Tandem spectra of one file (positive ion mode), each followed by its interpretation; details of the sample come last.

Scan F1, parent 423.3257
{"data": {"423.326": [40, "precursor"], "405.316": [25, "C29H41O+ (H2O lost)"], "395.330": [8, "C28H43O+ (CO lost)"], "215.143": [8, "C15H19O+"], "213.127": [10, "C15H17O+"], "191.107": [100, "C12H15O2+"], "187.112": [6, "C13H15O+"], "175.112": [16, "C12H15O+"], "173.096": [89, "C12H13O+"], "137.132": [37, "C10H17+"], "135.117": [8, "C10H15+"], "123.117": [8, "C9H15+"], "109.101": [10, "C8H13+"], "107.086": [7, "C8H11+"], "97.101": [7, "C7H13+"], "95.086": [43, "C7H11+"], "93.070": [7, "C7H9+"], "83.086": [27, "C6H11+"], "81.070": [19, "C6H9+"], "69.070": [18, "C5H9+"], "57.070": [17, "C4H9+"], "55.055": [6, "C4H7+"]}}
ID: Ion formula C29H43O2+; adduct and structure open. Class: Steroids and steroid derivatives. Retention 8.1 min.

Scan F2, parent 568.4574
{"data": {"568.457": [19, "precursor"], "394.369": 4, "368.352": [100, "C23H46NO2+"], "328.322": 2, "311.331": 3, "311.294": [52, "C20H39O2+"], "128.108": 3, "123.117": [39, "C9H15+"], "102.091": [38, "C5H12NO+"], "95.086": 3, "84.081": [9, "C5H10N+"], "81.070": [14, "C6H9+"], "62.060": [5, "C2H8NO+"], "57.070": 3}}
ID: Ion formula C33H62NO6+; adduct and structure open. Class: Fatty Acyls. Retention 8.2 min.

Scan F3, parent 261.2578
{"data": {"261.257": [100, "precursor"], "205.195": [8, "C15H25+ (C4H8 lost)"], "193.909": 5, "188.798": 5, "179.179": [12, "C13H23+ (C6H10 lost)"], "163.148": [15, "C12H19+ (C7H14 lost)"], "149.132": [52, "C11H17+ (C8H16 lost)"], "135.117": [89, "C10H15+ (C9H18 lost)"], "121.101": 35, "109.101": [20, "C8H13+ (C11H20 lost)"], "107.085": [36, "C8H11+ (C11H22 lost)"], "97.101": [7, "C7H13+ (C12H20 lost)"], "95.085": [40, "C7H11+ (C12H22 lost)"], "93.070": [44, "C7H9+ (C12H24 lost)"], "83.086": [10, "C6H11+ (C13H22 lost)"], "81.070": [46, "C6H9+ (C13H24 lost)"], "79.054": [11, "C6H7+ (C13H26 lost)"], "71.086": [8, "C5H11+ (C14H22 lost)"], "69.070": [10, "C5H9+ (C14H24 lost)"], "67.054": [20, "C5H7+ (C14H26 lost)"], "55.055": [5, "C4H7+"], "52.896": 4}}
ID: Ion formula C19H33+; adduct and structure open. Retention 8.2 min.

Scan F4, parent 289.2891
{"data": {"289.289": [76, "precursor"], "233.226": [5, "C17H29+ (C4H8 lost)"], "207.210": 3, "163.148": [8, "C12H19+ (C9H18 lost)"], "149.132": [40, "C11H17+ (C10H20 lost)"], "135.117": [100, "C10H15+ (C11H22 lost)"], "123.117": [6, "C9H15+ (C12H22 lost)"], "121.101": 61, "111.117": 3, "109.101": [15, "C8H13+ (C13H24 lost)"], "107.085": [41, "C8H11+ (C13H26 lost)"], "97.101": [7, "C7H13+ (C14H24 lost)"], "95.086": [51, "C7H11+ (C14H26 lost)"], "93.070": [48, "C7H9+ (C14H28 lost)"], "83.086": [11, "C6H11+"], "81.070": [44, "C6H9+"], "79.054": [20, "C6H7+"], "71.086": 4, "69.070": [11, "C5H9+"], "67.055": [23, "C5H7+"], "57.070": [6, "C4H9+"], "55.055": [6, "C4H7+"]}}
ID: Ion formula C21H37+; adduct and structure open. Retention 8.2 min.

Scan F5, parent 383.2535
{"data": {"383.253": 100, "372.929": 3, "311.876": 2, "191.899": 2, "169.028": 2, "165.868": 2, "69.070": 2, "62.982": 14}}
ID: Not annotated. Retention 8.3 min.

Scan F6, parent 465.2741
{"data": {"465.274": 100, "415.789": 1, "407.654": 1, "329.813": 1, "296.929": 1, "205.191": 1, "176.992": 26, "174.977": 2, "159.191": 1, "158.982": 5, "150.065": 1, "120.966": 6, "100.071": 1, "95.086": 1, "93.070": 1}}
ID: Unassigned. Retention 8.3 min.

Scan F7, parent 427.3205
{"data": {"427.323": [39, "precursor"], "399.326": 4, "381.315": 6, "285.185": 6, "267.174": [13, "C19H23O+ (C9H20O2 lost)"], "257.190": 4, "239.180": 5, "213.128": [4, "C15H17O+"], "191.107": [19, "C12H15O2+"], "173.097": [10, "C12H13O+"], "161.096": [6, "C11H13O+"], "147.117": [4, "C11H15+"], "133.101": [5, "C10H13+"], "125.133": 4, "107.085": [7, "C8H11+"], "95.086": [5, "C7H11+"], "93.070": [4, "C7H9+"], "83.086": [23, "C6H11+"], "81.070": [7, "C6H9+"], "69.070": [100, "C5H9+"], "57.070": [16, "C4H9+"], "55.055": [8, "C4H7+"]}}
ID: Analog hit: Ergosterol peroxide | CC(C)C(C)C=CC(C)C1CCC2C1(C)CCC1C23C=CC2(CC(O)CCC12C)OO3 | [M+H]+ | delta -2.0157 | -H2. That gives C28H42O3 ([M+H]+). The scaffold is a hypothesis. Retention 8.3 min.

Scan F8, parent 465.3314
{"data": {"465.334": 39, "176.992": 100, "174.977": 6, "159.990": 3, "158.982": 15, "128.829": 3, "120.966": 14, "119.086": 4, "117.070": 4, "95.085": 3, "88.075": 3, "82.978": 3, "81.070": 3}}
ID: Unknown. Retention 8.3 min.

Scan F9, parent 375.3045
{"data": {"375.306": [100, "precursor"], "251.180": [8, "C19H23+ (C9H16 lost)"], "250.172": [9, "C19H22+•"], "249.164": [25, "C19H21+ (C9H18 lost)"], "235.148": [5, "C18H19+ (C10H20 lost)"], "225.163": [7, "C17H21+ (C11H18 lost)"], "223.148": [7, "C17H19+ (C11H20 lost)"], "221.133": [4, "C17H17+ (C11H22 lost)"], "211.149": [4, "C16H19+ (C12H20 lost)"], "209.133": [8, "C16H17+ (C12H22 lost)"], "197.133": [7, "C15H17+ (C13H22 lost)"], "195.117": [6, "C15H15+ (C13H24 lost)"], "183.117": [7, "C14H15+ (C14H24 lost)"], "157.101": [10, "C12H13+"], "109.101": [7, "C8H13+"], "95.086": [8, "C7H11+"], "83.086": [9, "C6H11+"], "81.070": [7, "C6H9+"], "69.070": [34, "C5H9+"], "67.055": [4, "C5H7+"], "57.070": [5, "C4H9+"], "55.055": [5, "C4H7+"]}}
ID: Ion formula C28H39+; adduct and structure open. Retention 8.3 min.

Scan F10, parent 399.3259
{"data": {"399.326": [42, "precursor"], "381.315": [53, "C27H41O+ (H2O lost)"], "241.159": [6, "C17H21O+ (C10H22O lost)"], "229.159": [6, "C16H21O+ (C11H22O lost)"], "227.143": [7, "C16H19O+ (C11H24O lost)"], "215.143": [9, "C15H19O+ (C12H24O lost)"], "213.127": [9, "C15H17O+ (C12H26O lost)"], "201.127": [6, "C14H17O+ (C13H26O lost)"], "191.107": [100, "C12H15O2+"], "187.112": [4, "C13H15O+"], "175.112": [35, "C12H15O+"], "173.096": [70, "C12H13O+"], "145.101": [4, "C11H13+"], "111.117": [7, "C8H15+"], "109.101": 3, "97.101": 3, "95.085": [6, "C7H11+"], "83.086": 4, "81.070": [5, "C6H9+"], "69.070": [17, "C5H9+"], "57.070": 3, "55.055": 3}}
ID: Ion C27H43O2+, likely [M+H]+ of C27H42O2; structure open. Class: Steroids and steroid derivatives. Retention 8.4 min.
Candidates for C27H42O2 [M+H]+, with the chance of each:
- 0.44 CC(C)CCCC(C)C1CCC2C3=C(CCC21C)C1(C)CCC(O)CC1=CC3=O
- 0.06 CC1=C(C=CC2=CCCC3(C)C2CCC3C(C)CCCC(C)C)CC(O)CC1=O
- 0.50 other

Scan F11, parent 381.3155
{"data": {"381.316": [50, "precursor"], "363.304": [29, "C27H39+ (H2O lost)"], "311.237": [7, "C22H31O+ (C5H10 lost)"], "293.226": [9, "C22H29+ (C5H12O lost)"], "269.192": 11, "253.195": [11, "C19H25+ (C8H16O lost)"], "251.180": [18, "C19H23+ (C8H18O lost)"], "225.164": [6, "C17H21+ (C10H20O lost)"], "213.164": [11, "C16H21+ (C11H20O lost)"], "211.148": [10, "C16H19+ (C11H22O lost)"], "209.134": 6, "199.148": [8, "C15H19+ (C12H22O lost)"], "197.133": [6, "C15H17+ (C12H24O lost)"], "159.117": [6, "C12H15+"], "157.101": [7, "C12H13+"], "111.117": [34, "C8H15+"], "109.101": [9, "C8H13+"], "107.086": [6, "C8H11+"], "95.086": [9, "C7H11+"], "81.070": [12, "C6H9+"], "69.070": [100, "C5H9+"], "55.055": [8, "C4H7+"]}}
ID: Ion formula C27H41O+; adduct and structure open. Class: Steroids and steroid derivatives. Retention 8.4 min.

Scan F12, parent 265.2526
{"data": {"265.253": [100, "precursor"], "247.242": [48, "C18H31+ (H2O lost)"], "163.148": [14, "C12H19+ (C6H14O lost)"], "151.148": [11, "C11H19+ (C7H14O lost)"], "149.132": [19, "C11H17+ (C7H16O lost)"], "137.132": [10, "C10H17+ (C8H16O lost)"], "135.117": [37, "C10H15+ (C8H18O lost)"], "123.117": [15, "C9H15+ (C9H18O lost)"], "121.101": 31, "111.117": [11, "C8H15+ (C10H18O lost)"], "109.101": [21, "C8H13+ (C10H20O lost)"], "107.086": [17, "C8H11+ (C10H22O lost)"], "97.101": [40, "C7H13+ (C11H20O lost)"], "95.086": [53, "C7H11+ (C11H22O lost)"], "93.070": [18, "C7H9+ (C11H24O lost)"], "83.086": [51, "C6H11+ (C12H22O lost)"], "81.070": [38, "C6H9+ (C12H24O lost)"], "71.086": [12, "C5H11+ (C13H22O lost)"], "69.070": [62, "C5H9+ (C13H24O lost)"], "67.055": [29, "C5H7+ (C13H26O lost)"], "57.070": [20, "C4H9+"], "55.055": [23, "C4H7+"]}}
ID: FA 18:1, C18H34O2, [M+H-H2O]+ (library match). Class: fatty acid. Retention 8.4 min.

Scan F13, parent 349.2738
{"data": {"349.274": [100, "precursor"], "331.263": [7, "C22H35O2+ (H2O lost)"], "331.161": 4, "293.211": [10, "C18H29O3+ (C4H8 lost)"], "289.250": 3, "179.143": [67, "C12H19O+ (C10H18O2 lost)"], "161.132": 2, "151.112": 2, "135.117": 3, "133.101": [3, "C10H13+"], "127.052": 2, "123.081": [17, "C8H11O+"], "119.086": 2, "109.102": [4, "C8H13+"], "107.085": [3, "C8H11+"], "95.085": [6, "C7H11+"], "93.070": [5, "C7H9+"], "83.086": [4, "C6H11+"], "71.086": [3, "C5H11+"], "69.070": [5, "C5H9+"], "55.055": 2}}
ID: Ion formula C22H37O3+; adduct and structure open. Retention 8.5 min.

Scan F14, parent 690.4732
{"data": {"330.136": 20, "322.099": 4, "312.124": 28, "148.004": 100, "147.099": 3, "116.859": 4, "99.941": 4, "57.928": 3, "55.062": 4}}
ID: No annotation. Retention 8.6 min.

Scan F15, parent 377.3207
{"data": {"377.320": [100, "precursor"], "293.226": [3, "C22H29+ (C6H12 lost)"], "253.194": [4, "C19H25+ (C9H16 lost)"], "252.188": 3, "251.180": [4, "C19H23+ (C9H18 lost)"], "197.133": [3, "C15H17+ (C13H24 lost)"], "183.117": [3, "C14H15+ (C14H26 lost)"], "171.117": [11, "C13H15+"], "159.117": [40, "C12H15+"], "157.101": [55, "C12H13+"], "149.132": [6, "C11H17+"], "140.037": 3, "125.132": [3, "C9H17+"], "121.101": 4, "107.086": [6, "C8H11+"], "95.086": [5, "C7H11+"], "93.070": [5, "C7H9+"], "83.086": [11, "C6H11+"], "81.070": [8, "C6H9+"], "71.086": [3, "C5H11+"], "69.070": [29, "C5H9+"], "57.070": [6, "C4H9+"]}}
ID: Ion formula C28H41+; adduct and structure open. Retention 8.7 min.
Candidates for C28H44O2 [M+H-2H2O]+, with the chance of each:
- 0.06 CC1=C(C=CC2=CCCC3(C)C2CCC3C(C)C=CC(C)C(C)C)CC(O)CC1O
- 0.05 CC(C)C(C)C=CC(C)C1CCC2C3=C(CCC21C)C1(C)CCC(O)CC1(O)C=C3 (in silico)
- 0.89 other

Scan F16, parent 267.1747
{"data": {"267.174": [65, "precursor"], "252.151": 6, "239.180": [100, "C18H23+ (CO lost)"], "237.128": 3, "224.156": 6, "211.148": [5, "C16H19+ (C3H4O lost)"], "197.132": [9, "C15H17+ (C4H6O lost)"], "183.117": [19, "C14H15+ (C5H8O lost)"], "173.096": [22, "C12H13O+ (C7H10 lost)"], "171.117": [19, "C13H15+ (C6H8O lost)"], "171.081": [4, "C12H11O+ (C7H12 lost)"], "169.102": 2, "157.101": 4, "155.086": 3, "145.101": [26, "C11H13+ (C8H10O lost)"], "143.086": [4, "C11H11+ (C8H12O lost)"], "95.086": [9, "C7H11+ (C12H12O lost)"], "93.070": 2}}
ID: Ion formula C19H23O+; adduct and structure open. Retention 8.7 min.

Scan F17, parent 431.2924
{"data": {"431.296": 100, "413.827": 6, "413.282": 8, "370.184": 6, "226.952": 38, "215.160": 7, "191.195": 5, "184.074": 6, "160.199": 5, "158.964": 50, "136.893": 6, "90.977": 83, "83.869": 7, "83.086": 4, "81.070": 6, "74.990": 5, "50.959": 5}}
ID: No annotation. Retention 8.8 min.

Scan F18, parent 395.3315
{"data": {"395.331": [39, "precursor"], "392.394": 6, "377.321": [16, "C28H41+ (H2O lost)"], "311.236": [12, "C22H31O+ (C6H12 lost)"], "293.226": [13, "C22H29+ (C6H14O lost)"], "251.180": [12, "C19H23+ (C9H20O lost)"], "211.148": [10, "C16H19+ (C12H24O lost)"], "209.132": [7, "C16H17+ (C12H26O lost)"], "125.132": [11, "C9H17+"], "95.085": [7, "C7H11+"], "83.086": [34, "C6H11+"], "81.070": [6, "C6H9+"], "69.070": [100, "C5H9+"], "57.070": [15, "C4H9+"], "55.055": [4, "C4H7+"], "51.919": 4}}
ID: Ion formula C28H43O+; adduct and structure open. Class: Steroids and steroid derivatives. Retention 8.8 min.

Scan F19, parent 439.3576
{"data": {"439.358": [30, "precursor"], "421.346": [32, "C30H45O+ (H2O lost)"], "309.222": [5, "C22H29O+ (C8H18O lost)"], "241.159": [6, "C17H21O+ (C13H26O lost)"], "231.137": 3, "229.160": 3, "227.144": [6, "C16H19O+"], "215.144": [8, "C15H19O+"], "213.128": [7, "C15H17O+"], "201.127": [5, "C14H17O+"], "191.107": [100, "C12H15O2+"], "175.112": [29, "C12H15O+"], "173.096": [61, "C12H13O+"], "163.176": 3, "123.117": [11, "C9H15+"], "111.118": 4, "109.102": [5, "C8H13+"], "95.086": [9, "C7H11+"], "83.086": [7, "C6H11+"], "81.070": [5, "C6H9+"], "69.070": [15, "C5H9+"], "67.055": 3}}
ID: Ion formula C30H47O2+; adduct and structure open. Class: Steroids and steroid derivatives. Retention 8.8 min.
Candidates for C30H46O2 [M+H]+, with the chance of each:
- 0.05 CC(C)CCCC(C)C1CCC2(C)C3=C(C=CC12C)C1(C)CCC(O)C(C)(C)C1=CC3=O
- 0.05 CC(CCCC(C)C1CCC2C3=C(CCC21C)C1(C)CCC(O)CC1=CC3=O)C1CC1C (in silico)
- 0.90 other

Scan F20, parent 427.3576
{"data": {"427.358": [27, "precursor"], "409.346": [31, "C29H45O+ (H2O lost)"], "313.923": 3, "241.159": [6, "C17H21O+ (C12H26O lost)"], "227.144": [7, "C16H19O+"], "217.227": 3, "201.128": [5, "C14H17O+"], "199.113": 3, "191.107": [100, "C12H15O2+"], "187.112": [6, "C13H15O+"], "175.112": [28, "C12H15O+"], "173.096": [65, "C12H13O+"], "97.101": [6, "C7H13+"], "95.086": [5, "C7H11+"], "89.907": 3, "69.070": [5, "C5H9+"], "57.070": 4}}
ID: Ion formula C29H47O2+; adduct and structure open. Class: Steroids and steroid derivatives. Retention 8.9 min.

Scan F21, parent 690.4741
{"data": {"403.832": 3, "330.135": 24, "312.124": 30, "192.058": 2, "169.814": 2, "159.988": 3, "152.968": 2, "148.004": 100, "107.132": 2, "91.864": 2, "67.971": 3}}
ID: No confident match or formula. Retention 9.0 min.

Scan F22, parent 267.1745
{"data": {"267.175": [64, "precursor"], "252.151": 7, "239.180": [100, "C18H23+ (CO lost)"], "224.156": 6, "197.132": [6, "C15H17+ (C4H6O lost)"], "183.117": [14, "C14H15+ (C5H8O lost)"], "173.097": [19, "C12H13O+ (C7H10 lost)"], "171.116": [18, "C13H15+ (C6H8O lost)"], "160.062": 4, "145.101": [31, "C11H13+ (C8H10O lost)"], "133.025": 4, "116.911": 3, "108.041": 4, "95.086": [10, "C7H11+ (C12H12O lost)"]}}
ID: Ion formula C19H23O+; adduct and structure open. Retention 9.2 min.

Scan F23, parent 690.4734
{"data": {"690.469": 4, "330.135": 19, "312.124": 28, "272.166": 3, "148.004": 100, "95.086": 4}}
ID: Not annotated. Retention 9.4 min.

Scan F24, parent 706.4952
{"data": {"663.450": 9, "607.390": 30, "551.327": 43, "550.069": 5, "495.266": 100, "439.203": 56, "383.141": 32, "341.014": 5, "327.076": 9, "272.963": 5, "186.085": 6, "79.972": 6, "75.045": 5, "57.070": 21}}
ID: Unassigned. Retention 10.6 min.

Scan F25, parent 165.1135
{"data": {"165.114": [57, "precursor"], "148.087": [100, "C8H10N3+ (NH3 lost)"], "124.087": [46, "C6H10N3+ (C2H3N lost)"], "107.060": [99, "C6H7N2+ (C2H6N2 lost)"], "83.061": [34, "C4H7N2+ (C4H6N2 lost)"], "66.034": [6, "C4H4N+ (C4H9N3 lost)"], "59.061": [8, "C2H7N2+ (C6H6N2 lost)"]}}
ID: Ion formula C8H13N4+; adduct and structure open. Retention 11.8 min.

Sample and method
Source given for the study: environmental samples
Acquired on: Q Exactive
Method: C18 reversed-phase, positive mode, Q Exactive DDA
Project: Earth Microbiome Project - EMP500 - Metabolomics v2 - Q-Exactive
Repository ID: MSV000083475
